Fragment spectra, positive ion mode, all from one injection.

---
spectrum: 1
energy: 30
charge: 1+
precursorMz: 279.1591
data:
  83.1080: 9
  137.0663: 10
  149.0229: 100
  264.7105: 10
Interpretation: The ion is C16H23O4+. Class: Benzene and substituted derivatives. Eluted at 14.8 min.
Annotated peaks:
  m/z 149.0229 C8H5O3+ (loss of C8H18O)
Possible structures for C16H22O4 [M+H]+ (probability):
  Dibutyl phthalate, CCCCOC(=O)c1ccccc1C(=O)OCCCC: 0.26
  Diisobutyl phthalate, CC(C)COC(=O)c1ccccc1C(=O)OCC(C)C: 0.04
  Octyl hydrogen phthalate, CCCCCCCCOC(=O)c1ccccc1C(=O)O: 0.04
  none of these: 0.66

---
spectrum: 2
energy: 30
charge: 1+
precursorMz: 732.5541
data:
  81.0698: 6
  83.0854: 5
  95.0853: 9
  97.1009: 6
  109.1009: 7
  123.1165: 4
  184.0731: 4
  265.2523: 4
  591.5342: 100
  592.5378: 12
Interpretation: PE 35:1, C40H78NO8P, [M+H]+; phosphatidylethanolamine by its class-specific fragments. Eluted at 14.9 min.
Annotated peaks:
  m/z 591.5342 C38H71O4+ (loss of C2H8NO4P)
  m/z 109.1009 C8H13+
  m/z 97.1009 C7H13+
  m/z 95.0853 C7H11+
  m/z 83.0854 C6H11+
  m/z 81.0698 C6H9+

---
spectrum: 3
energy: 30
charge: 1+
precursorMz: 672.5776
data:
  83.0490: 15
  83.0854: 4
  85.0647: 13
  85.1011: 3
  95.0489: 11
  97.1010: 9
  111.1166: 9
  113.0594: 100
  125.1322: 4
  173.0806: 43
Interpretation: Ion formula probably C39H78NO7+. Eluted at 14.9 min.
Annotated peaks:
  m/z 173.0806 C8H13O4+
  m/z 125.1322 C9H17+
  m/z 113.0594 C6H9O2+
  m/z 111.1166 C8H15+
  m/z 97.1010 C7H13+
  m/z 95.0489 C6H7O+
  m/z 85.0647 C5H9O+
  m/z 83.0490 C5H7O+

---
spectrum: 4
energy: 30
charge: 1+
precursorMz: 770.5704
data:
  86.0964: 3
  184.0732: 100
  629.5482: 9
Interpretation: The ion is C43H81NO8P+. Class: Glycerophospholipids. Eluted at 14.9 min.
Annotated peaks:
  m/z 629.5482 C41H73O4+ (loss of C2H8NO4P)
  m/z 184.0732 C5H15NO4P+

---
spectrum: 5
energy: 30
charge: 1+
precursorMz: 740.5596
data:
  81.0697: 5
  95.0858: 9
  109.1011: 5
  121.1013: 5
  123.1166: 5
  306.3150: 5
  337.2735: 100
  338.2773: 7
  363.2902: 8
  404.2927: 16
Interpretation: The ion is C42H79NO7P+. Class: Glycerophospholipids. Eluted at 14.9 min.
Annotated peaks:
  m/z 404.2927 C21H43NO4P+
  m/z 337.2735 C21H37O3+
  m/z 306.3150 C21H40N+
  m/z 123.1166 C9H15+
  m/z 121.1013 C9H13+
  m/z 109.1011 C8H13+
  m/z 95.0858 C7H11+
  m/z 81.0697 C6H9+

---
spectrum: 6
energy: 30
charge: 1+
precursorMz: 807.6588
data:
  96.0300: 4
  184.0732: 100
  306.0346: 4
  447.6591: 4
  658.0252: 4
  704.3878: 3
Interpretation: Ion C44H92N2O8P+, likely [M+NH4]+ of C44H88NO8P; structure open. Eluted at 14.9 min.
Annotated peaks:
  m/z 184.0732 C5H15NO4P+

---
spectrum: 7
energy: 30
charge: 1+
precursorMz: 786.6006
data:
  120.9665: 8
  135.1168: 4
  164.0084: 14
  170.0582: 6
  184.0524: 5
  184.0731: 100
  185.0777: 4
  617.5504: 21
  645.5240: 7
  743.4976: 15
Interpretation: [M+H]+ of PC 36:2, C44H84NO8P (rule-based lipid annotation). Eluted at 14.9 min.
Annotated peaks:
  m/z 617.5504 C40H73O4+ (loss of C4H12NO4P)
  m/z 184.0731 C5H15NO4P+
  m/z 170.0582 C4H13NO4P+
  m/z 135.1168 C10H15+

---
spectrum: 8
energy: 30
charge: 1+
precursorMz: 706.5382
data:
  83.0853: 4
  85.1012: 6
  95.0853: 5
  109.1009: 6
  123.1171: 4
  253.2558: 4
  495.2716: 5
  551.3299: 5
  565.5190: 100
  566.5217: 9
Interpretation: phosphatidylethanolamine; PE 33:0; C38H76NO8P; [M+H]+. Eluted at 14.9 min.
Annotated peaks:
  m/z 565.5190 C36H69O4+ (loss of C2H8NO4P)
  m/z 109.1009 C8H13+
  m/z 95.0853 C7H11+
  m/z 85.1012 C6H13+
  m/z 83.0853 C6H11+

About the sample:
Sample origin: Caenorhabditis elegans
Acquired on: Thermo Orbitrap ID-X Tribrid
Medium: NGM plates with OP50, 51 mM NaCl
Genotype: wild type
Method: positive mode lipidomics, C18
Material: whole worms (day 1 adults)
Time: day 1 adult
Sample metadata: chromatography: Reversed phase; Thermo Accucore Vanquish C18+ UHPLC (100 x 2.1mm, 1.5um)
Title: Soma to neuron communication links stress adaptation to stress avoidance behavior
